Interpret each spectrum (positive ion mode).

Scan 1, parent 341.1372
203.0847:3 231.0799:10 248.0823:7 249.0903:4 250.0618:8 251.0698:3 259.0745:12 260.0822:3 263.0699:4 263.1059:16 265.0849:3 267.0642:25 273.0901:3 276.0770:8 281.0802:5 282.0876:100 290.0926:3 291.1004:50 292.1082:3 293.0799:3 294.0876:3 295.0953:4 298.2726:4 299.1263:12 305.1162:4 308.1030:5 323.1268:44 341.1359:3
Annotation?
Main product ions: 323.1268 C20H19O4+, 291.1004 C19H15O3+, 267.0642 C16H11O4+. Composition C20H21O5+; not identified further. It comes off at 252 s.

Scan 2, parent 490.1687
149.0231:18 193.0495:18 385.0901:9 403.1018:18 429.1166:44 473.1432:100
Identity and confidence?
Main product ions: 473.1432 C24H25O10+, 429.1166 C22H21O9+, 149.0231 C8H5O3+. C24H28NO10+; most likely C24H24O10 as [M+NH4]+. No structure assigned. Class: Carboxylic acids and derivatives. It comes off at 260 s.
Ranked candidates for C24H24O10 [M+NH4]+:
O=C1OCCOCCOC(=O)c2ccc(cc2)C(=O)OCCOCCOC(=O)c2ccc1cc2 0.22
O=C1OCCOCCOC(=O)c2cccc(c2)C(=O)OCCOCCOC(=O)c2cccc1c2 0.13
O=C1OCCOCCOC(=O)c2ccccc2C(=O)OCCOCCOC(=O)c2ccccc21 0.05
something else 0.60

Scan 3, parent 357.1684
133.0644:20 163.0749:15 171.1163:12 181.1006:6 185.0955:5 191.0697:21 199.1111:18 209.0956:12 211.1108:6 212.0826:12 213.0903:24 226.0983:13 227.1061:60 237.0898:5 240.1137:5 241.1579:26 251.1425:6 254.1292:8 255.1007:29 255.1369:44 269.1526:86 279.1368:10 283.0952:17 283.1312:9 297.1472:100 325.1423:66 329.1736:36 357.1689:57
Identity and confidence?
Fragment formulas: 329.1736 C20H25O4+, 325.1423 C20H21O4+, 297.1472 C19H21O3+, 269.1526 C18H21O2+, 255.1369 C17H19O2+, 227.1061 C15H15O2+. Composition C21H25O5+; not identified further. It comes off at 274 s.

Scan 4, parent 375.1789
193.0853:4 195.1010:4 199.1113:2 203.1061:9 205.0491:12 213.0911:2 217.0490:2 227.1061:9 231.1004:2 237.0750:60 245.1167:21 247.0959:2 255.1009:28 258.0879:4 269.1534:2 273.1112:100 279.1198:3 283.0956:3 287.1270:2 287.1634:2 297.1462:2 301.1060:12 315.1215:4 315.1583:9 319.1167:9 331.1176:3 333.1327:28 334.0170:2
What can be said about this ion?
Assigned ions: 333.1327 C18H21O6+, 273.1112 C16H17O4+, 255.1009 C16H15O3+, 245.1167 C15H17O3+, 237.0750 C12H13O5+, 205.0491 C11H9O4+. Composition C21H27O6+; not identified further. It comes off at 275 s.

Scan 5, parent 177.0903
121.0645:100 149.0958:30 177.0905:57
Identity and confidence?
Assigned ions: 149.0958 C10H13O+, 121.0645 C8H9O+. Composition C11H13O2+; not identified further. It comes off at 275 s.

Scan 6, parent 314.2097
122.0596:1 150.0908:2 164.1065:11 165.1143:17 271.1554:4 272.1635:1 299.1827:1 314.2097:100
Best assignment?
Fragment formulas: 164.1065 C10H14NO+, 150.0908 C9H12NO+, 122.0596 C7H8NO+. Best ion formula, uncertain: C20H28NO2+. It comes off at 276 s.
Ranked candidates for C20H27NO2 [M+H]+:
Cc1cc(O)c(C(C)C)cc1Nc1cc(C(C)C)c(O)cc1C (in silico) 0.14
something else 0.86

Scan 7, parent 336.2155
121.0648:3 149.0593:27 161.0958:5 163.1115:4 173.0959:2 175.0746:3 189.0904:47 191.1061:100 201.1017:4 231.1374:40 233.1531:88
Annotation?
Fragment formulas: 233.1531 C15H21O2+, 191.1061 C12H15O2+. Composition C19H30NO4+; not identified further. It comes off at 285 s.

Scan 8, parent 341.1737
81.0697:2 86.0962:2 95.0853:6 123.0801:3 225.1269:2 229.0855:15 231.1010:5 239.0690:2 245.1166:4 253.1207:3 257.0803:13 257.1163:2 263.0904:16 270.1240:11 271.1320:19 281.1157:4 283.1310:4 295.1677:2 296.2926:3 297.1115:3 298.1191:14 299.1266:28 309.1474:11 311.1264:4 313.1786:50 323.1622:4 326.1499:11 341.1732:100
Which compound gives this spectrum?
Composition C21H25O4+; not identified further. It comes off at 307 s.

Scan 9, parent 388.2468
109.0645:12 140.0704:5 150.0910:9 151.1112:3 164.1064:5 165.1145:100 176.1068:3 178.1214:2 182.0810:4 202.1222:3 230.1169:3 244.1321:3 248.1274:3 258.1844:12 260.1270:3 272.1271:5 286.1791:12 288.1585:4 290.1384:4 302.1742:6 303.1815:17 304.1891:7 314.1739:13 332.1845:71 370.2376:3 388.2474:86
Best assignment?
C23H34NO4+; most likely C23H33NO4 as [M+H]+. No structure assigned. It comes off at 315 s.

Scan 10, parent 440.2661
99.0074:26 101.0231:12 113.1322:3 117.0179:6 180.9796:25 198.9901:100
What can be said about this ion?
Assigned ions: 198.9901 C4H7O7S+, 180.9796 C4H5O6S+, 99.0074 C4H3O3+. Level 3: C20H38O7S | [M+NH4]+ | Docusate or isomer | C(CC)(CCCC)COC(=O)CC(C(=O)OCC(CC)CCCC)S(=O)(=O)O. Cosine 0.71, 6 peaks. It comes off at 322 s.

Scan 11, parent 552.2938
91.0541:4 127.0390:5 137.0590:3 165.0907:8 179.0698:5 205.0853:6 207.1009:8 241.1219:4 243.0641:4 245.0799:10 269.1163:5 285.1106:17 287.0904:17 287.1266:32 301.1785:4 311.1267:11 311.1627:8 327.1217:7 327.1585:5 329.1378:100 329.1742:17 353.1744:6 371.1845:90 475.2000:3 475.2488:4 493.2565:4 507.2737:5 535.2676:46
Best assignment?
Best ion formula, uncertain: C32H42NO7+. Another ion of the same compound would help confirm this. It comes off at 324 s.

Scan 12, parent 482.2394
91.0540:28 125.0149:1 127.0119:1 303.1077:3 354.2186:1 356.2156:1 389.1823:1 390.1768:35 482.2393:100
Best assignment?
Unassigned. It comes off at 327 s.

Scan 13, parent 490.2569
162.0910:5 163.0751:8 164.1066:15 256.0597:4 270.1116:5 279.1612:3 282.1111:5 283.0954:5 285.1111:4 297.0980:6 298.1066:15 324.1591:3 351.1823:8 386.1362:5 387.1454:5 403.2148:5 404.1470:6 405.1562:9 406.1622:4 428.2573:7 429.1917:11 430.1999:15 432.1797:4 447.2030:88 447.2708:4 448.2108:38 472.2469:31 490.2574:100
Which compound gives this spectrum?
Peaks explained: 472.2469 C30H34NO4+, 448.2108 C27H30NO5+. Best ion formula, uncertain: C30H36NO5+. It comes off at 339 s.

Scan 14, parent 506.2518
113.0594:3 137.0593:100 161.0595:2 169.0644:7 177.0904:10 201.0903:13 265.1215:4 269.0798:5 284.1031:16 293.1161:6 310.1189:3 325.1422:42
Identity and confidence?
Fragments: 325.1422 C20H21O4+, 293.1161 C19H17O3+, 201.0903 C13H13O2+, 177.0904 C11H13O2+, 169.0644 C12H9O+, 137.0593 C8H9O2+. C30H36NO6+; most likely C30H32O6 as [M+NH4]+. No structure assigned. It comes off at 343 s.
Ranked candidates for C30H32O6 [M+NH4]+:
C=CCc1ccc(OCC2c3cc(CC=C)cc(OC)c3OC2c2ccc(O)c(OC)c2)c(OC)c1 0.15
something else 0.85

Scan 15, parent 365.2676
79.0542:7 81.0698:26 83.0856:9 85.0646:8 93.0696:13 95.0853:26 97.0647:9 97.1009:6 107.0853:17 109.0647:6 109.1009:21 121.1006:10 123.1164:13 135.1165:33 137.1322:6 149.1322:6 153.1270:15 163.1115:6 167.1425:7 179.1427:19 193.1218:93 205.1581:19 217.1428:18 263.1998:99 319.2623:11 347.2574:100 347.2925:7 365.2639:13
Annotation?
Fragment formulas: 347.2574 C22H35O3+, 263.1998 C17H27O2+. Composition C22H37O4+; not identified further. It comes off at 370 s.

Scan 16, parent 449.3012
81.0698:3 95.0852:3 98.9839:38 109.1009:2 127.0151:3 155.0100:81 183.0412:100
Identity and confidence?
Composition C23H46O6P+; not identified further. Another ion of the same compound would help confirm this. It comes off at 401 s.

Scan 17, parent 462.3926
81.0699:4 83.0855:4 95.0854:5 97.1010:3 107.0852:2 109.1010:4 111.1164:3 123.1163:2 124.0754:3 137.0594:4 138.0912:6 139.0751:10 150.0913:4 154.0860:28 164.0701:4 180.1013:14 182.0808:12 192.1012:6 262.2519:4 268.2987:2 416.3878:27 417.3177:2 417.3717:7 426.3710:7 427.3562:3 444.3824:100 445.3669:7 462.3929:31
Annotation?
Main product ions: 444.3824 C29H50NO2+, 416.3878 C28H50NO+, 182.0808 C9H12NO3+, 180.1013 C10H14NO2+, 154.0860 C8H12NO2+, 139.0751 C8H11O2+. Composition C29H52NO3+; not identified further. It comes off at 441 s.

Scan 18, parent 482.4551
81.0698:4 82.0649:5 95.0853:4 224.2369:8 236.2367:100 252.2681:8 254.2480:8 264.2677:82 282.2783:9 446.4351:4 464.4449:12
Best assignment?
Fragments: 264.2677 C18H34N+, 236.2367 C16H30N+. Cer 30:1;O2, C30H59NO3, [M+H]+; ceramide by its class-specific fragments. It comes off at 459 s.

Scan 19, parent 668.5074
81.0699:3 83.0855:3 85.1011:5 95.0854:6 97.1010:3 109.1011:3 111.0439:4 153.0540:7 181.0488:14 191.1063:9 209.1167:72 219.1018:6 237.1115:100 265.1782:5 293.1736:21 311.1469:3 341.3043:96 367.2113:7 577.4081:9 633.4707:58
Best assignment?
Fragment formulas: 341.3043 C21H41O3+, 237.1115 C13H17O4+. C38H70NO8+; most likely C38H66O8 as [M+NH4]+. No structure assigned. Class: Glycerolipids. It comes off at 470 s.

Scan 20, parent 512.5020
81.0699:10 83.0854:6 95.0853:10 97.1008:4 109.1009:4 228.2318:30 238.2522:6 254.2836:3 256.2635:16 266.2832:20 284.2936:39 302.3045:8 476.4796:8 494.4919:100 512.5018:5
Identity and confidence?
Peaks explained: 494.4919 C32H64NO2+, 284.2936 C18H38NO+, 266.2832 C18H36N+, 256.2635 C16H34NO+, 228.2318 C14H30NO+, 95.0853 C7H11+. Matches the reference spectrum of Cer 32:0;O2: C32H65NO3, ion [M+H]+. Only the total of carbons and double bonds is known. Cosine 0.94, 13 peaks. It comes off at 493 s.

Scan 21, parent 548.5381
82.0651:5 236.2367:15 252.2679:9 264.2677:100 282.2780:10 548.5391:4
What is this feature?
Composition C36H70NO2+; not identified further. Class: Sphingolipids. It comes off at 551 s.

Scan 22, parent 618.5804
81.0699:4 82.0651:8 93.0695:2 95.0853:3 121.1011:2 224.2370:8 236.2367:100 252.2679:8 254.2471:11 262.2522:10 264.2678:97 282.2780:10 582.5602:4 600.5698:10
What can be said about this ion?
Fragment formulas: 282.2780 C18H36NO+, 264.2678 C18H34N+, 254.2471 C16H32NO+, 236.2367 C16H30N+. Lipid: Cer 40:3;O2 (C40H75NO3, [M+H]+). Only the total of carbons and double bonds is known. It comes off at 553 s.

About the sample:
Species: Homo sapiens
Mass spectrometer: Q Exactive
This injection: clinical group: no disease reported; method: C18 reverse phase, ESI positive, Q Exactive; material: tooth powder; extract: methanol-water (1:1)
Project: phase2 1000 teeth
